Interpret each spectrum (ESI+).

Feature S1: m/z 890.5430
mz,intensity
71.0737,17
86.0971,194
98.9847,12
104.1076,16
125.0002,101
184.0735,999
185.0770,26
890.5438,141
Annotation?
Unknown. RT = 621 s

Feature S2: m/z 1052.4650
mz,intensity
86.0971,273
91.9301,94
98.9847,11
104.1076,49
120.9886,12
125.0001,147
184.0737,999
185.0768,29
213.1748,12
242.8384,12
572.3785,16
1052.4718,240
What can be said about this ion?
Unassigned. RT = 622 s

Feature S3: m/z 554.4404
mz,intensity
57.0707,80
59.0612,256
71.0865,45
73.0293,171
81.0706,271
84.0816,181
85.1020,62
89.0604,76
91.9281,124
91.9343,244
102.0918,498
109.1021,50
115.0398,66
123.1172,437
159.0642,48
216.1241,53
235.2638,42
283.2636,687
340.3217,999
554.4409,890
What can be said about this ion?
Fragment formulas: 340.3217 C21H42NO2+, 283.2636 C18H35O2+, 123.1172 C9H15+, 102.0918 C5H12NO+, 84.0816 C5H10N+, 81.0706 C6H9+. Ion formula C32H60NO6+; adduct and structure open. Class: Fatty Acyls. Confidence 0.96. RT = 622 s

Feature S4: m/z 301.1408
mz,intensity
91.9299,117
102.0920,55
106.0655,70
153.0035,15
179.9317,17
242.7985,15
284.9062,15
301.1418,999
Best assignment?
Unassigned. RT = 623 s

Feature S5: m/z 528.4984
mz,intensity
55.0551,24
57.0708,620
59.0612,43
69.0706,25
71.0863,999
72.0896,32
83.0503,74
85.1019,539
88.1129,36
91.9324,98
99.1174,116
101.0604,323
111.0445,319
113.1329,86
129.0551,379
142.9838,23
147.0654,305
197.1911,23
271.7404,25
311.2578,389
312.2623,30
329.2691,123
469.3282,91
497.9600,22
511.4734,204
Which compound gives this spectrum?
Fragment formulas: 85.1019 C6H13+, 71.0863 C5H11+, 57.0708 C4H9+. Ion C32H66NO4+, likely [M+NH4]+ of C32H62O4; structure open. Class: Fatty Acyls. Confidence 0.99. RT = 623 s.
Ranked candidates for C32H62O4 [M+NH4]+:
- bis(11-methyldodecyl) hexanedioate, CC(C)CCCCCCCCCCOC(=O)CCCCC(=O)OCCCCCCCCCCC(C)C 0.23
- ditridecyl hexanedioate, CCCCCCCCCCCCCOC(=O)CCCCC(=O)OCCCCCCCCCCCCC 0.06
- bis(3-butylnonyl) hexanedioate, CCCCCCC(CCCC)CCOC(=O)CCCCC(=O)OCCC(CCCC)CCCCCC 0.05
- not listed 0.66

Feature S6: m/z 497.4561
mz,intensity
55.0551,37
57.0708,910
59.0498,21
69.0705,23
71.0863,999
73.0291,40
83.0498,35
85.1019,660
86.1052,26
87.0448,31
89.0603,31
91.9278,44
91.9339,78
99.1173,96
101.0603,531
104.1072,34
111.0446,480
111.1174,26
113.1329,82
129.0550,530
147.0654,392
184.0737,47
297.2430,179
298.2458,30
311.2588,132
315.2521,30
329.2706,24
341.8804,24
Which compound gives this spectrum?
Fragments: 71.0863 C5H11+, 57.0708 C4H9+. Ion formula C31H61O4+; adduct and structure open. Class: Fatty Acyls. Confidence 0.99. RT = 627 s

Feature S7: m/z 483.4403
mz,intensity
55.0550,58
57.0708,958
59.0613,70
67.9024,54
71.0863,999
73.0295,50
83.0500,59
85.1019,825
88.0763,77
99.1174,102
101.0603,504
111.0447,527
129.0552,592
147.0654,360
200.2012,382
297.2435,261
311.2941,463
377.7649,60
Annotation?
Peaks explained: 85.1019 C6H13+, 71.0863 C5H11+, 57.0708 C4H9+. Ion C30H59O4+, likely [M+H]+ of C30H58O4; structure open. Class: Fatty Acyls. Confidence 0.97. RT = 627 s.
Ranked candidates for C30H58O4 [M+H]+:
- bis(10-methylundecyl) hexanedioate, CC(C)CCCCCCCCCOC(=O)CCCCC(=O)OCCCCCCCCCC(C)C 0.24
- didodecyl hexanedioate, CCCCCCCCCCCCOC(=O)CCCCC(=O)OCCCCCCCCCCCC 0.09
- bis(2-ethyldecyl) hexanedioate, CCCCCCCCC(CC)COC(=O)CCCCC(=O)OCC(CC)CCCCCCCC 0.05
- bis(2-butyloctyl) hexanedioate, CCCCCCC(CCCC)COC(=O)CCCCC(=O)OCC(CCCC)CCCCCC 0.04
- not listed 0.58

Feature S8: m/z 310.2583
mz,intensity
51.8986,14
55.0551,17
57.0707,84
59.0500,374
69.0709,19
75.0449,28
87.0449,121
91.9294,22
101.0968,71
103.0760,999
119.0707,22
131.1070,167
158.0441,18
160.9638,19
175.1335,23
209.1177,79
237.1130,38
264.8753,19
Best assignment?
Fragment formulas: 103.0760 C5H11O2+, 59.0500 C3H7O+. Ion C15H36NO5+, likely [M+NH4]+ of C15H32O5; structure open. Class: Organooxygen compounds. Confidence 0.97. RT = 628 s.
Ranked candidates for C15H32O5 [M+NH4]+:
- CCCCOCCOCCOCOCCOCCCC (in silico) 0.19
- not listed 0.81

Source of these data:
Source: Homo sapiens
Mass spectrometer: Q-Exactive
Preparation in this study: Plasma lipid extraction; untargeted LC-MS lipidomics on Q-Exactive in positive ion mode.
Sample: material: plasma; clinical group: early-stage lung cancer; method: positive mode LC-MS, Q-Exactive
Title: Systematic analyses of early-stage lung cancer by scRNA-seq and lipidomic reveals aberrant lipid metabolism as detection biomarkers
